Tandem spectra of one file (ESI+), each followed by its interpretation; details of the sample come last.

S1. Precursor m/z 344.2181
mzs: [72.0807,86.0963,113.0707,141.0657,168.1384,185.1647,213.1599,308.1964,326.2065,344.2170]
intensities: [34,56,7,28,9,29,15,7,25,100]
ann: ["C4H10N+","C5H12N+","C5H9N2O+","C6H9N2O2+","C10H18NO+","C10H21N2O+","C11H21N2O2+","C16H26N3O3+","C16H28N3O4+","C16H30N3O5+ (precursor)"]
ID: Likely formula C16H29N3O5 ([M+H]+, ion C16H30N3O5+). Eluted at 4.3 min.

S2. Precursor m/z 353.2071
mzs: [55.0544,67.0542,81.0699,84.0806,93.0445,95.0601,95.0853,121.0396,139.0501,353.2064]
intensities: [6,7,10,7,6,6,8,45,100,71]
ann: ["C4H7+","C5H7+","C6H9+","C5H10N+","C5H5N2+","C5H7N2+","C7H11+","C6H5N2O+","C6H7N2O2+","C18H29N2O5+ (precursor)"]
ID: Formula only (level 4): C18H28N2O5, [M+H]+. Eluted at 4.4 min.

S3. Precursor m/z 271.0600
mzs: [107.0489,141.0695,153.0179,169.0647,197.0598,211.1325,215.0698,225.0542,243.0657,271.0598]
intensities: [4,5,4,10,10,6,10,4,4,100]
ann: ["C7H7O+","C11H9+","C7H5O4+","C12H9O+","C13H9O2+",null,"C13H11O3+","C14H9O3+","C14H11O4+","C15H11O5+ (precursor)"]
ID: The ion is C15H11O5+. Class: Isoflavonoids. Eluted at 4.5 min.

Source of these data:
Source: Mus musculus
Acquired on: Q Exactive
Extract: 70% methanol
Genotype: heterozygous Baat knockout
Material: feces
Project: BAAT knockout mouse metabolome
Accession: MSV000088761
